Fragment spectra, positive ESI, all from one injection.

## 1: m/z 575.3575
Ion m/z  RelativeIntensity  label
399.325  1.000  C27H43O2+
381.315  0.458  C27H41O+
159.117  0.341  C12H15+
145.101  0.337  C11H13+
109.101  0.327  C8H13+
557.347  0.253  C33H49O7+ (H2O lost)
255.211  0.233  C19H27+
227.180  0.229  C17H23+
253.195  0.217  C19H25+
107.085  0.211  C8H11+
81.070  0.208  C6H9+
141.018  0.186  C6H5O4+
173.133  0.183  C13H17+
133.101  0.183  C10H13+
Call: Ion formula C33H51O8+; adduct and structure open. Likely class: Steroids and steroid derivatives. (p = 0.99). Elutes at 4.6 min.

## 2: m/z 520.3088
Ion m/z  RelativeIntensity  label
253.195  1.000  C19H25+
502.299  0.821  C29H44NO4S+ (H2O lost)
126.022  0.618  C2H8NO3S+
255.211  0.445  C19H27+
159.117  0.409  C12H15+
95.086  0.400  C7H11+
145.101  0.394  C11H13+
281.226  0.392  C21H29+
377.283  0.389  C27H37O+
171.117  0.297  C13H15+
143.085  0.268  C11H11+
213.164  0.266  C16H21+
349.288  0.227  C26H37+
157.101  0.216  C12H13+
Call: Ion formula probably C29H46NO5S+. (p = 0.69). Elutes at 4.7 min.

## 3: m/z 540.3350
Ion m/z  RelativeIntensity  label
504.314  1.000
126.022  0.798  C2H8NO3S+
379.299  0.606  C27H39O+
145.101  0.562  C11H13+
159.117  0.372  C12H15+
253.195  0.280  C19H25+
213.163  0.226  C16H21+
199.148  0.224  C15H19+
171.117  0.211  C13H15+
107.086  0.192  C8H11+
97.101  0.185
227.179  0.182  C17H23+
241.195  0.162  C18H25+
157.101  0.148  C12H13+
Call: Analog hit: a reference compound | CC(CCC(=O)NCCS(=O)(=O)O)C1CCC2C3CCC4CC(O)CCC4(C)C3CC(=O)C12C | [M+H]+ | delta +42.0470 | +C3H6. Ion C29H50NO6S+, neutral C29H49NO6S. The scaffold is a hypothesis. Elutes at 4.7 min.

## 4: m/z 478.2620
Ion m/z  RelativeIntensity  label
126.022  1.000  C2H8NO3S+
353.248  0.875  C24H33O2+
335.237  0.667  C24H31O+
478.256  0.469  C26H40NO5S+ precursor
59.050  0.290
217.159  0.262
317.227  0.210  C24H29+
157.101  0.205  C12H13+
199.148  0.199  C15H19+
147.117  0.198  C11H15+
175.112  0.187  C12H15O+
93.070  0.173  C7H9+
460.252  0.169  C26H38NO4S+ (H2O lost)
177.128  0.163  C12H17O+
Call: Level 3: related to the [M+H-2H2O]+ ion of taurohyocholic acid, CC(CCC(=O)NCCS(=O)(=O)O)C1CCC2C3C(O)C(O)C4CC(O)CCC4(C)C3CCC12C, with -H2 (-2.0157 Da). Ion formula C26H40NO5S+. The formula is firmer than the structure. Elutes at 4.8 min.

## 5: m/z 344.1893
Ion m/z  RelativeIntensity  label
344.189  1.000  C17H30NO4S+ precursor
222.185  0.741  C14H24NO+
240.196  0.427  C14H26NO2+
239.147  0.421  C14H23OS+
155.143  0.393  C10H19O+
223.169  0.310  C14H23O2+
95.086  0.182  C7H11+
81.070  0.174  C6H9+
96.044  0.174  C5H6NO+
71.086  0.162  C5H11+
258.152  0.152  C13H24NO2S+ (C4H6O2 lost)
226.217  0.147  C14H28NO+
57.070  0.137  C4H9+
280.172  0.131  C16H26NOS+ (CH2O2 + H2O lost)
Call: Ion C17H30NO4S+, likely [M+H]+ of C17H29NO4S; structure open. Likely class: Carboxylic acids and derivatives. (p = 0.78). Elutes at 4.8 min.

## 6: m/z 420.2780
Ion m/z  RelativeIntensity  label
97.101  1.000  C7H13+
69.070  0.911  C5H9+
83.086  0.902  C6H11+
245.226  0.753  C18H29+
122.027  0.674  C3H8NO2S+
263.237  0.667  C18H31O+
95.086  0.649  C7H11+
109.101  0.565  C8H13+
402.268  0.565  C21H40NO4S+ (H2O lost)
81.070  0.523  C6H9+
111.117  0.499  C8H15+
133.101  0.365  C10H13+
161.132  0.350  C12H17+
147.117  0.349  C11H15+
Call: Ion C21H42NO5S+, likely [M+H]+ of C21H41NO5S; structure open. (p = 0.99). Elutes at 4.9 min.

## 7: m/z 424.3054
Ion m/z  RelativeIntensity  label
371.258  1.000  C24H35O3+ (2 H2O + NH3 lost)
353.247  0.342  C24H33O2+ (H9NO3 lost)
335.237  0.130  C24H31O+ (H11NO4 lost)
81.070  0.103  C6H9+
95.085  0.097  C7H11+
107.085  0.079  C8H11+
93.070  0.076  C7H9+
135.117  0.062
121.101  0.060  C9H13+
211.149  0.060  C16H19+
109.101  0.058
227.127  0.056
163.111  0.056
119.085  0.055  C9H11+
Call: Formula C24H38O5, ion [M+NH4]+. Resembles 3-Dehydrocholic acid (CC(CCC(=O)O)C1CCC2C3C(O)CC4CC(=O)CCC4(C)C3CC(O)C12C) but not peak for peak; possibly an isomer. Elutes at 5.0 min.

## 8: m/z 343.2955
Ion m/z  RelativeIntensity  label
240.232  1.000  C15H30NO+
85.029  0.201
86.032  0.055
95.086  0.029  C7H11+
109.101  0.027  C8H13+
57.070  0.025  C4H9+
183.174  0.024
60.081  0.023
325.216  0.022
284.194  0.020
Call: Formula C19H39N2O3, ion [M]+. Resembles Lauramidopropyl betaine (CCCCCCCCCCCC(=O)NCCC[N+](C)(C)CC(=O)O) but not peak for peak; possibly an isomer. Chain, branch and double-bond positions are not determined. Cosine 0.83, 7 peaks. Elutes at 5.0 min.

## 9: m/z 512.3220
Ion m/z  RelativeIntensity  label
283.242  1.000  C21H31+
301.253  0.986  C21H33O+
141.018  0.261  C6H5O4+
319.264  0.187  C21H35O2+
257.226  0.108  C19H29+
81.070  0.089  C6H9+
95.085  0.087  C7H11+
135.117  0.080  C10H15+
201.164  0.077  C15H21+
173.133  0.076  C13H17+
227.179  0.075  C17H23+
109.101  0.074  C8H13+
107.085  0.063  C8H11+
147.117  0.061  C11H15+
Call: Ion C27H46NO8+, likely [M+NH4]+ of C27H42O8; structure open. Likely class: Steroids and steroid derivatives. (p = 0.96). Elutes at 5.0 min.
Ranked candidates for C27H42O8 [M+NH4]+: CC(=O)C1CCC2C3CCC4CC(OC5OC(C(=O)O)C(O)C(O)C5O)CCC4(C)C3CCC12C (in silico) (0.19); something else (0.81)

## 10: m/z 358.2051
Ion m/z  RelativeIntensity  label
358.205  1.000  C18H32NO4S+ precursor
93.070  0.377  C7H9+
81.070  0.365  C6H9+
177.163  0.320  C13H21+
88.039  0.256  C3H6NO2+
95.085  0.252  C7H11+
254.212  0.235  C15H28NO2+
107.086  0.211  C8H11+
69.070  0.204  C5H9+
251.146  0.203  C15H23OS+
340.196  0.193
237.185  0.188  C15H25O2+
144.138  0.182  C8H18NO+
67.055  0.181  C5H7+
Call: Ion formula C18H32NO4S+; adduct and structure open. (p = 0.98). Elutes at 5.0 min.

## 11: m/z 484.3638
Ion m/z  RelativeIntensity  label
413.305  1.000  C27H41O3+ (H9NO3 lost)
101.060  0.411
431.315  0.287  C27H43O4+ (2 H2O + NH3 lost)
145.101  0.146  C11H13+
95.085  0.108  C7H11+
159.116  0.096  C12H15+
107.085  0.093  C8H11+
99.044  0.079
81.070  0.075  C6H9+
395.296  0.071  C27H39O2+ (H11NO4 lost)
133.101  0.066  C10H13+
173.133  0.063  C13H17+
161.132  0.063  C12H17+
59.050  0.060
Call: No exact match. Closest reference: trihydroxycholestanoic acid, CC(CCCC(C)C1CCC2C3C(O)CC4CC(O)CCC4(C)C3CC(O)C12C)C(=O)O ([M+NH4]+ 468.3684), shifted by +15.9949 (+O). That gives C27H46O6 ([M+NH4]+). Treat the relationship as a lead only. Elutes at 5.1 min.

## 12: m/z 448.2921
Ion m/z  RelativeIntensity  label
152.057  1.000  C5H6N5O+
430.282  0.209  C23H36N5O3+ (H2O lost)
448.290  0.169  C23H38N5O4+ precursor
227.128  0.069  C12H19O4+
83.086  0.052  C6H11+
413.254  0.048  C23H33N4O3+ (H2O + NH3 lost)
81.070  0.040
147.080  0.032
123.117  0.030
95.086  0.029
67.055  0.028
245.137  0.027
93.070  0.027
119.086  0.025
Call: Ion C23H38N5O4+, likely [M+H]+ of C23H37N5O4; structure open. (p = 0.76). Elutes at 5.1 min.
Ranked candidates for C23H37N5O4 [M+H]+: O=C(O)CCCCCCCCCCCCCCCCC(=O)Nc1nc2[nH]cnc2c(=O)[nH]1 (in silico) (0.18); something else (0.82)

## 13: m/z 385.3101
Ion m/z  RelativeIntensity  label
367.299  1.000  C26H39O+ (H2O lost)
145.101  0.243  C11H13+
385.310  0.224  C26H41O2+ precursor
113.096  0.222
95.086  0.177  C7H11+
159.117  0.173  C12H15+
213.164  0.150  C16H21+
227.179  0.147  C17H23+
147.117  0.125  C11H15+
199.148  0.124  C15H19+
107.086  0.119  C8H11+
135.117  0.105  C10H15+
349.290  0.105
109.101  0.104  C8H13+
Call: Level 3: related to the [M+H-2H2O]+ ion of Lithocholic acid, CC(CCC(=O)O)C1CCC2C3CCC4CC(O)CCC4(C)C3CCC12C, with +C2H4O (+44.0262 Da). Ion formula C26H41O2+. The scaffold is a hypothesis. Elutes at 5.2 min.

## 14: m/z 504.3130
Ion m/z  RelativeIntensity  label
504.315  1.000  C29H46NO4S+ precursor
379.299  0.930  C27H39O+
201.164  0.818  C15H21+
95.086  0.653  C7H11+
161.133  0.593  C12H17+
175.148  0.554  C13H19+
126.022  0.502  C2H8NO3S+
121.101  0.475  C9H13+
159.116  0.437  C12H15+
147.117  0.426  C11H15+
351.303  0.421
81.070  0.417  C6H9+
135.117  0.411  C10H15+
107.085  0.408  C8H11+
Call: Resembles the [M+H-2H2O]+ spectrum of Tauro-Obeticholic acid (CCC1C(O)C2C3CCC(C(C)CCC(=O)NCCS(=O)(=O)O)C3(C)CCC2C2(C)CCC(O)CC12, m/z 492.3142); the precursor differs by +C. Ion formula C29H46NO4S+. Treat the relationship as a lead only. Elutes at 5.2 min.

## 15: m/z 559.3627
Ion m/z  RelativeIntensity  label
541.352  1.000  C33H49O6+ (H2O lost)
141.018  0.999  C6H5O4+
383.330  0.856  C27H43O+
365.320  0.636  C27H41+
145.101  0.622  C11H13+
95.086  0.611  C7H11+
81.070  0.598  C6H9+
255.211  0.582  C19H27+
159.117  0.546  C12H15+
213.164  0.506  C16H21+
85.029  0.453  C4H5O2+
107.085  0.442  C8H11+
109.101  0.437  C8H13+
227.179  0.427  C17H23+
Call: Ion formula C33H51O7+; adduct and structure open. (p = 0.98). Elutes at 5.2 min.

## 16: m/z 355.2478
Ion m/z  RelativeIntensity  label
281.211  1.000  C17H29O3+ (C3H6O2 lost)
83.086  0.790  C6H11+
263.201  0.570  C17H27O2+ (C3H8O3 lost)
125.096  0.534  C8H13O+
175.097  0.474  C8H15O4+
97.101  0.463  C7H13+
111.081  0.376  C7H11O+
95.086  0.370  C7H11+
189.112  0.342  C9H17O4+
151.112  0.332  C10H15O+
139.075  0.317  C8H11O2+
67.055  0.264  C5H7+
71.086  0.259  C5H11+
355.250  0.252  C20H35O5+ precursor
Call: Ion formula C20H35O5+; adduct and structure open. Another ion of the same compound would help confirm this. (p = 0.98). Elutes at 5.3 min.

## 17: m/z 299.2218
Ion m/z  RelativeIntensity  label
99.080  1.000  C6H11O+
71.086  0.789  C5H11+
109.101  0.471  C8H13+
81.070  0.452  C6H9+
95.086  0.447  C7H11+
83.086  0.319  C6H11+
97.101  0.319  C7H13+
69.070  0.265  C5H9+
281.191  0.265
123.117  0.250  C9H15+
189.164  0.239  C14H21+
93.070  0.239  C7H9+
133.101  0.238  C10H13+
67.054  0.232  C5H7+
Call: Ion formula C17H31O4+; adduct and structure open. (p = 1.00). Elutes at 5.3 min.

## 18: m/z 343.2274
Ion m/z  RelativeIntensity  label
343.226  1.000  C22H31O3+ precursor
325.217  0.714  C22H29O2+ (H2O lost)
85.028  0.564
83.086  0.508  C6H11+
95.086  0.496  C7H11+
131.085  0.457  C10H11+
227.179  0.457
81.070  0.417  C6H9+
171.117  0.393  C13H15+
143.086  0.389  C11H11+
69.070  0.379  C5H9+
117.070  0.369  C9H9+
119.086  0.367  C9H11+
107.086  0.362  C8H11+
Call: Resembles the [M+H-H2O]+ spectrum of FA 20:5;O (m/z 301.2162); the precursor differs by +C2H2O. Ion formula C22H31O3+. The formula is firmer than the structure. Elutes at 5.3 min.

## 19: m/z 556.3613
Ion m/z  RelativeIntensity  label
166.086  1.000  C9H12NO2+
120.081  0.786  C8H10N+
337.252  0.499  C24H33O+
502.330  0.399  C30H46O6+•
264.269  0.378
319.241  0.294  C24H31+
125.096  0.171
81.070  0.131  C6H9+
95.086  0.127  C7H11+
227.143  0.122  C16H19O+
209.133  0.121  C16H17+
121.101  0.119  C9H13+
133.101  0.111  C10H13+
107.086  0.110  C8H11+
Call: C33H49NO6, [M+H]+: Phe-CA or an isomer (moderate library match). C1C(O)CCC2(C)C1CC(O)C1C2CC(O)C2(C)C(C(C)CCC(=O)NC(Cc3ccccc3)C(=O)O)CCC12 Ambiguous: Phe-gMCA (CC(CCC(=O)NC(Cc1ccccc1)C(=O)O)C1CCC2C3C(O)C(O)C4CC(O)CCC4(C)C3CCC12C) fits too. Elutes at 5.3 min.

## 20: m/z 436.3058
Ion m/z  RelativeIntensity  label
85.028  1.000  C4H5O2+
436.307  0.632  C25H42NO5+ precursor
60.081  0.175  C3H10N+
93.070  0.097  C7H9+
81.070  0.090  C6H9+
79.054  0.085  C6H7+
95.085  0.078  C7H11+
144.102  0.078  C7H14NO2+
133.101  0.071  C10H13+
67.055  0.067  C5H7+
119.085  0.064  C9H11+
91.054  0.064  C7H7+
145.101  0.059  C11H13+
105.070  0.059  C8H9+
Call: Fragments are those of a acylcarnitine. Mass fits CAR 18:4;O, C25H41NO5, as [M+H]+. Elutes at 5.3 min.

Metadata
Source given for the study: environmental samples
Acquired on: Q Exactive
Run details: method: C18 reversed-phase, positive mode, Q Exactive DDA
Title: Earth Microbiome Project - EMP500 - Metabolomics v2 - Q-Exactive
